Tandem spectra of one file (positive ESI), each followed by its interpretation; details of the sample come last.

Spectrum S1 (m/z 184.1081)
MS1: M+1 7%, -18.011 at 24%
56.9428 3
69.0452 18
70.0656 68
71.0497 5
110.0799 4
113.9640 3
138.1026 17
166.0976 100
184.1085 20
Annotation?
Composition C8H14N3O2+; not identified further. Elutes at 70 s. Collision energy 57.
Peak assignments: 69.0452: C3H5N2+; 70.0656: C4H8N+; 138.1026: C7H12N3+ (CH2O2 lost); 166.0976: C8H12N3O+ (H2O lost); 184.1085: C8H14N3O2+ (precursor)

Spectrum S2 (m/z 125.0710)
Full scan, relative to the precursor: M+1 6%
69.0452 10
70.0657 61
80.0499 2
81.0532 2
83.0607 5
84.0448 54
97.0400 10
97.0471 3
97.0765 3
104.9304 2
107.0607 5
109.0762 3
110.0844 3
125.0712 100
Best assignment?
Composition C6H9N2O+; not identified further. Elutes at 70 s. Collision energy 57.
Peak assignments: 69.0452: C3H5N2+ (C3H4O lost); 70.0657: C4H8N+ (C2HNO lost); 83.0607: C4H7N2+ (C2H2O lost); 84.0448: C4H6NO+ (C2H3N lost); 97.0400: C4H5N2O+ (C2H4 lost); 97.0765: C5H9N2+ (CO lost); 107.0607: C6H7N2+ (H2O lost); 125.0712: C6H9N2O+ (precursor)

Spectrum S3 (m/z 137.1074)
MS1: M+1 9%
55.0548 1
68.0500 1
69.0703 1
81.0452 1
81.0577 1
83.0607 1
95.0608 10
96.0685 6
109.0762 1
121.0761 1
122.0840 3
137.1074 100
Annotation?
Composition C8H13N2+; not identified further. Elutes at 70 s. Collision energy 57.
Peak assignments: 55.0548: C4H7+ (C4H6N2 lost); 68.0500: C4H6N+ (C4H7N lost); 69.0703: C5H9+ (C3H4N2 lost); 81.0452: C4H5N2+ (C4H8 lost); 83.0607: C4H7N2+ (C4H6 lost); 95.0608: C5H7N2+ (C3H6 lost); 109.0762: C6H9N2+ (C2H4 lost); 121.0761: C7H9N2+ (CH4 lost); 122.0840: C7H10N2+•; 137.1074: C8H13N2+ (precursor)

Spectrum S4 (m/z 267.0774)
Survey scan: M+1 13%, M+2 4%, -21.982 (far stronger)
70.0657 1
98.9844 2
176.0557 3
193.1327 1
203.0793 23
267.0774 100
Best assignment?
Likely formula C10H16N2O3S ([M+Na]+, ion C10H16N2NaO3S+). Likely class: Carboxylic acids and derivatives. This ion alone may not settle the call. Elutes at 71 s. Collision energy 57.
Peak assignments: 70.0657: C4H8N+; 176.0557: C7H9N2NaO2+•; 203.0793: C9H12N2NaO2+ (CH4OS lost); 267.0774: C10H16N2NaO3S+ (precursor)

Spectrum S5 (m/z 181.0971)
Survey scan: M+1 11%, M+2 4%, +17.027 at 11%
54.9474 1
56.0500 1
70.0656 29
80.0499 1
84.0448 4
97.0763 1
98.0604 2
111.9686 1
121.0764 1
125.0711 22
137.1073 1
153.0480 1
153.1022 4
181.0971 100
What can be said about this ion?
Composition C9H13N2O2+; not identified further. May be an in-source fragment. Elutes at 71 s. Collision energy 57.
Peak assignments: 56.0500: C3H6N+; 70.0656: C4H8N+; 84.0448: C4H6NO+ (C5H7NO lost); 98.0604: C5H8NO+ (C4H5NO lost); 125.0711: C6H9N2O+ (C3H4O lost); 137.1073: C8H13N2+ (CO2 lost); 153.1022: C8H13N2O+ (CO lost); 181.0971: C9H13N2O2+ (precursor)

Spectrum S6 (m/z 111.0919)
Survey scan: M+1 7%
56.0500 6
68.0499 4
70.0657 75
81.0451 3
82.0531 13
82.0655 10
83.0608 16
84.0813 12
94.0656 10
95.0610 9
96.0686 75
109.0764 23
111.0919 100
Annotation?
Composition C6H11N2+; not identified further. Elutes at 72 s. Collision energy 57.
Peak assignments: 56.0500: C3H6N+ (C3H5N lost); 68.0499: C4H6N+ (C2H5N lost); 70.0657: C4H8N+ (C2H3N lost); 82.0655: C5H8N+ (CH3N lost); 83.0608: C4H7N2+ (C2H4 lost); 84.0813: C5H10N+ (HCN lost); 94.0656: C6H8N+ (NH3 lost); 95.0610: C5H7N2+ (CH4 lost); 111.0919: C6H11N2+ (precursor)

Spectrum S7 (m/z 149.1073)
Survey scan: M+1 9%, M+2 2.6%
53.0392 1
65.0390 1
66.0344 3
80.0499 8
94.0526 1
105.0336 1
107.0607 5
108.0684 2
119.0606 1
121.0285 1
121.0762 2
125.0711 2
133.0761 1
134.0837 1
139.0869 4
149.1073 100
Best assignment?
Composition C9H13N2+; not identified further. Elutes at 74 s. Collision energy 57.
Peak assignments: 53.0392: C4H5+ (C5H8N2 lost); 65.0390: C5H5+ (C4H8N2 lost); 66.0344: C4H4N+ (C5H9N lost); 80.0499: C5H6N+ (C4H7N lost); 107.0607: C6H7N2+ (C3H6 lost); 108.0684: C6H8N2+•; 119.0606: C7H7N2+ (C2H6 lost); 121.0762: C7H9N2+ (C2H4 lost); 133.0761: C8H9N2+ (CH4 lost); 134.0837: C8H10N2+•; 149.1073: C9H13N2+ (precursor)

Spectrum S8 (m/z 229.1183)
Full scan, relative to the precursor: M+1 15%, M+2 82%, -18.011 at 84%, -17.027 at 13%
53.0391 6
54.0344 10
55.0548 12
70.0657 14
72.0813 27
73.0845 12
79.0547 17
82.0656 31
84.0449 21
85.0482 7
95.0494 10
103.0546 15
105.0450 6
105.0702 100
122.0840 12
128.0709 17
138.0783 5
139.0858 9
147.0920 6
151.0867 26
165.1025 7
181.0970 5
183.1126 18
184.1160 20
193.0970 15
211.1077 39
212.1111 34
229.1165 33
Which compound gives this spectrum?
Composition C10H17N2O4+; not identified further. Elutes at 75 s. Collision energy 57.
Peak assignments: 53.0391: C4H5+; 54.0344: C3H4N+; 55.0548: C4H7+; 70.0657: C4H8N+; 72.0813: C4H10N+; 79.0547: C6H7+; 82.0656: C5H8N+; 84.0449: C4H6NO+; 95.0494: C6H7O+; 103.0546: C8H7+; 105.0450: C6H5N2+; 105.0702: C8H9+; 122.0840: C7H10N2+•; 128.0709: C6H10NO2+; 147.0920: C9H11N2+ (CH6O4 lost); 151.0867: C8H11N2O+ (C2H6O3 lost); 165.1025: C9H13N2O+ (CH2O2 + H2O lost); 181.0970: C9H13N2O2+ (CH4O2 lost); 183.1126: C9H15N2O2+ (CH2O2 lost); 193.0970: C10H13N2O2+ (2 H2O lost); 211.1077: C10H15N2O3+ (H2O lost); 229.1165: C10H17N2O4+ (precursor)

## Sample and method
Acquired on: Thermo Q Exactive HF hybrid Orbitrap
Preparation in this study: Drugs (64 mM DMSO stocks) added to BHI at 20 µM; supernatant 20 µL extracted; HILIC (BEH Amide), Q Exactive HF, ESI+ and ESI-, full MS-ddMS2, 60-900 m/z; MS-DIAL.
This injection: medium: Brain Heart Infusion; run type: medium control; treatment: Trihexyphenidylhydrochloride; material: bacterial growth medium; dose: 20 µM
Dataset: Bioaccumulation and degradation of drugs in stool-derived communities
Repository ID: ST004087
